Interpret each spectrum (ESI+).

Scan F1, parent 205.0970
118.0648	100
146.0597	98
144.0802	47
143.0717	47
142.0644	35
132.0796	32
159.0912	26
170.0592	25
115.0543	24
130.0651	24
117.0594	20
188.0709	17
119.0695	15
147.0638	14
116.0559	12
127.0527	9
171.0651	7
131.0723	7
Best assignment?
Level 2: Tryptophan | C11H12N2O2 | [M+H]+ | NC(Cc1c[nH]c2ccccc12)C(=O)O. (Organoheterocyclic compounds / Indoles and derivatives). Eluted at 2.8 min.
Assigned peaks: m/z 115.0543 C9H7+ loss of C2H6N2O2 | m/z 118.0648 C8H8N+ from *c1c[nH]c2ccccc12 | m/z 127.0527 C10H7+ loss of CH6N2O2 | m/z 130.0651 C9H8N+ indolylmethyl (quinolinium) | m/z 132.0796 C9H10N+ from *Cc1c[nH]c2ccccc12 | m/z 142.0644 C10H8N+ loss of CH5NO2 | m/z 144.0802 C10H10N+ loss of CH3NO2 | m/z 146.0597 C9H8NO+ loss of C2H5NO | m/z 159.0912 C10H11N2+ tryptophan immonium | m/z 170.0592 C11H8NO+ loss of H2O + NH3 | m/z 188.0709 C11H10NO2+ loss of NH3

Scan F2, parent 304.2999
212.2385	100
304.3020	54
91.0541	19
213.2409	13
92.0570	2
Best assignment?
Benzododecinium, CCCCCCCCCCCC[N+](C)(C)Cc1ccccc1 or a close isomer (C21H38N, [M]+). Class: Benzene and substituted derivatives. Eluted at 7.6 min.
Assigned peaks: m/z 91.0541 C7H7+ | m/z 212.2385 C14H30N+ loss of C7H8 | m/z 304.3020 C21H38N+ (precursor)
Ranked candidates for C21H38N [M]+: 0.97 Benzododecinium, CCCCCCCCCCCC[N+](C)(C)Cc1ccccc1 | 0.03 something else

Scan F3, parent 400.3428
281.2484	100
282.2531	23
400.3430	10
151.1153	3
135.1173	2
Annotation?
Composition C23H46NO4+; not identified further. Eluted at 7.7 min.
Assigned peaks: m/z 281.2484 C18H33O2+ loss of C5H13NO2 | m/z 400.3430 C23H46NO4+ (precursor)

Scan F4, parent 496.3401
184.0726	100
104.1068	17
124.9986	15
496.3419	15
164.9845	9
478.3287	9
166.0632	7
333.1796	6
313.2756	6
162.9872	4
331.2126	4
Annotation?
[M+H]+ of LPC 16:0, C24H50NO7P (rule-based lipid annotation). Eluted at 7.8 min.
Assigned peaks: m/z 104.1068 C5H14NO+ | m/z 124.9986 C2H6O4P+ | m/z 184.0726 C5H15NO4P+ | m/z 313.2756 C19H37O3+ loss of C5H14NO4P | m/z 478.3287 C24H49NO6P+ loss of H2O | m/z 496.3419 C24H51NO7P+ (precursor)

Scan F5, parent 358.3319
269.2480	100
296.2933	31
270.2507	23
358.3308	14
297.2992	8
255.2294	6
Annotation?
Composition C21H44NO3+; not identified further. Class: Fatty Acyls. Eluted at 7.9 min.
Assigned peaks: m/z 255.2294 C16H31O2+ loss of C5H13NO | m/z 269.2480 C17H33O2+ loss of C4H11NO | m/z 296.2933 C19H38NO+ loss of C2H6O2 | m/z 358.3308 C21H44NO3+ (precursor)

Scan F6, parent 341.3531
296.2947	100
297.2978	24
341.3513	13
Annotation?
Likely formula C21H44N2O ([M+H]+, ion C21H45N2O+). Class: Fatty Acyls. Eluted at 7.9 min.
Assigned peaks: m/z 296.2947 C19H38NO+ loss of C2H7N | m/z 341.3513 C21H45N2O+ (precursor)
Ranked candidates for C21H44N2O [M+H]+: 0.42 N-[3-(dimethylamino)propyl]hexadecanamide, CCCCCCCCCCCCCCCC(=O)NCCCN(C)C | 0.05 N-[2-(dimethylamino)ethyl]-N-methylhexadecanamide, CCCCCCCCCCCCCCCC(=O)N(C)CCN(C)C | 0.04 N-[2-(dimethylamino)ethyl]heptadecanamide, CCCCCCCCCCCCCCCCC(=O)NCCN(C)C | 0.49 something else

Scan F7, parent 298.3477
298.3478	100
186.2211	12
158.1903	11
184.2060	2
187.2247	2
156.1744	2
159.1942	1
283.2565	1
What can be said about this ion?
Composition C20H44N+; not identified further. Class: Organonitrogen compounds. Eluted at 8.1 min.
Assigned peaks: m/z 156.1744 C10H22N+ loss of C10H22 | m/z 158.1903 C10H24N+ loss of C10H20 | m/z 184.2060 C12H26N+ loss of C8H18 | m/z 186.2211 C12H28N+ loss of C8H16 | m/z 298.3478 C20H44N+ (precursor)

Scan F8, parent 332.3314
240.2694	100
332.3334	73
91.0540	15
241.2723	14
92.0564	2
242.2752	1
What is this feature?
Benzyl-dimethyl-tetradecylammonium, CCCCCCCCCCCCCC[N+](C)(C)Cc1ccccc1 or a close isomer (C23H42N, [M]+). Class: Benzene and substituted derivatives. Eluted at 8.3 min.
Assigned peaks: m/z 91.0540 C7H7+ | m/z 240.2694 C16H34N+ loss of C7H8 | m/z 332.3334 C23H42N+ (precursor)
Ranked candidates for C23H42N [M]+: 0.97 Benzyl-dimethyl-tetradecylammonium, CCCCCCCCCCCCCC[N+](C)(C)Cc1ccccc1 | 0.03 something else

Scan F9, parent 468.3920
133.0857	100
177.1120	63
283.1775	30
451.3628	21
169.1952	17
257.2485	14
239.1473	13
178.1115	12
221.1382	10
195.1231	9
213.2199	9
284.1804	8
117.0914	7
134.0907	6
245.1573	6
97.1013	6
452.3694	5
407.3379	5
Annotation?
Likely formula C24H50O7 ([M+NH4]+, ion C24H54NO7+). Class: Organooxygen compounds. Eluted at 8.8 min.
Assigned peaks: m/z 97.1013 C7H13+ | m/z 117.0914 C6H13O2+ | m/z 169.1952 C12H25+ | m/z 195.1231 C8H19O5+ | m/z 213.2199 C14H29O+ | m/z 239.1473 C10H23O6+ | m/z 257.2485 C16H33O2+ | m/z 283.1775 C12H27O7+ loss of C12H27N | m/z 407.3379 C22H47O6+ loss of C2H7NO | m/z 451.3628 C24H51O7+ loss of NH3
Ranked candidates for C24H50O7 [M+NH4]+: 0.30 Hexaethylene glycol monododecyl ether, CCCCCCCCCCCCOCCOCCOCCOCCOCCOCCO | 0.07 CCCCCCCCCCC(C)OCCOCCOCCOCCOCCOCCO (in silico) | 0.07 CC(C)CC(C)CC(CC(C)C)OCCOCCOCCOCCOCCOCCO | 0.56 something else

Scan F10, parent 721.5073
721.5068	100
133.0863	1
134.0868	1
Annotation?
Likely formula C36H74O12 ([M+Na]+, ion C36H74NaO12+). Class: Organooxygen compounds. This ion alone may not settle the call. Eluted at 9.5 min.

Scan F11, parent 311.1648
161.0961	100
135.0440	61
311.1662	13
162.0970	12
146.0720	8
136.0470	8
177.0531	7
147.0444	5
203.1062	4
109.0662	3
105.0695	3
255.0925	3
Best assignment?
[M+H]+, C20H22O3, O(C)c1ccc(C(=O)CC(=O)c2ccc(C(C)(C)C)cc2)cc1, Avobenzone [level 2]. Belongs to Linear 1,3-diarylpropanoids. Eluted at 9.5 min.
Assigned peaks: m/z 135.0440 C8H7O2+ methylenedioxybenzyl or methoxybenzoyl | m/z 161.0961 C11H13O+ from *C(=O)c1ccc(C(C)(C)C)cc1 | m/z 177.0531 C10H9O3+ from *C(=O)CC(=O)c1ccc(OC)cc1 | m/z 311.1662 C20H23O3+ (precursor)

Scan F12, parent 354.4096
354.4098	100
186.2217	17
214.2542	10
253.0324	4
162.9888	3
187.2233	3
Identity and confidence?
Composition C24H52N+; not identified further. Class: Organonitrogen compounds. Eluted at 9.5 min.
Assigned peaks: m/z 186.2217 C12H28N+ loss of C12H24 | m/z 214.2542 C14H32N+ loss of C10H20 | m/z 354.4098 C24H52N+ (precursor)

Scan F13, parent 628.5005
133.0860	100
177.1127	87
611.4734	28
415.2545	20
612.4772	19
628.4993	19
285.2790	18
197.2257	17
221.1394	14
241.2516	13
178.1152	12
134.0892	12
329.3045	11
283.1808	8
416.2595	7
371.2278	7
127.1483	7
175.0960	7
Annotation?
Likely formula C32H66O10 ([M+NH4]+, ion C32H70NO10+). Class: Organooxygen compounds. Eluted at 9.6 min.
Assigned peaks: m/z 127.1483 C9H19+ | m/z 175.0960 C8H15O4+ | m/z 197.2257 C14H29+ | m/z 221.1394 C10H21O5+ | m/z 241.2516 C16H33O+ | m/z 285.2790 C18H37O2+ | m/z 329.3045 C20H41O3+ | m/z 371.2278 C16H35O9+ | m/z 415.2545 C18H39O10+ | m/z 611.4734 C32H67O10+ loss of NH3 | m/z 628.4993 C32H70NO10+ (precursor)
Ranked candidates for C32H66O10 [M+NH4]+: 0.49 CCCCCCCCCCCCCCOCCOCCOCCOCCOCCOCCOCCOCCOCCO | 0.51 something else

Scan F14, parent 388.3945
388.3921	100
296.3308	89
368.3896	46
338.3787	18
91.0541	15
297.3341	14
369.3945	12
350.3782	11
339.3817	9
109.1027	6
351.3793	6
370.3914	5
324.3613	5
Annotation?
N-Benzyldimethylstearyl ammonium, CCCCCCCCCCCCCCCCCC[N+](C)(C)Cc1ccccc1 or a close isomer (C27H50N, [M]+). Class: Benzene and substituted derivatives. Eluted at 10.0 min.
Assigned peaks: m/z 91.0541 C7H7+ | m/z 109.1027 C8H13+ | m/z 296.3308 C20H42N+ loss of C7H8 | m/z 324.3613 C22H46N+ loss of C5H4 | m/z 338.3787 C23H48N+ loss of C4H2 | m/z 350.3782 C24H48N+ loss of C3H2 | m/z 388.3921 C27H50N+ (precursor)
Ranked candidates for C27H50N [M]+: 0.98 N-Benzyldimethylstearyl ammonium, CCCCCCCCCCCCCCCCCC[N+](C)(C)Cc1ccccc1 | 0.02 something else

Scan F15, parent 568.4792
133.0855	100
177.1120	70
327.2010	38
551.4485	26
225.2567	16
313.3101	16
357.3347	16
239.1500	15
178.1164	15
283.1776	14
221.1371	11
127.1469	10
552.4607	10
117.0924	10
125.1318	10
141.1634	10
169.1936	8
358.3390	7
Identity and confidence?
Likely formula C30H62O8 ([M+NH4]+, ion C30H66NO8+). Class: Organooxygen compounds. Eluted at 10.5 min.
Assigned peaks: m/z 117.0924 C6H13O2+ | m/z 125.1318 C9H17+ | m/z 127.1469 C9H19+ | m/z 141.1634 C10H21+ | m/z 169.1936 C12H25+ | m/z 225.2567 C16H33+ | m/z 239.1500 C10H23O6+ | m/z 327.2010 C14H31O8+ | m/z 551.4485 C30H63O8+ loss of NH3
Ranked candidates for C30H62O8 [M+NH4]+: 0.48 CCCCCCCCCCCCCCCCOCCOCCOCCOCCOCCOCCOCCO | 0.52 something else

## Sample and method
Species named by the depositors: Homo sapiens
Mass spectrometer: maXis
Health: asthma
Material: child mattress dust
Study: Mattress Dust
MassIVE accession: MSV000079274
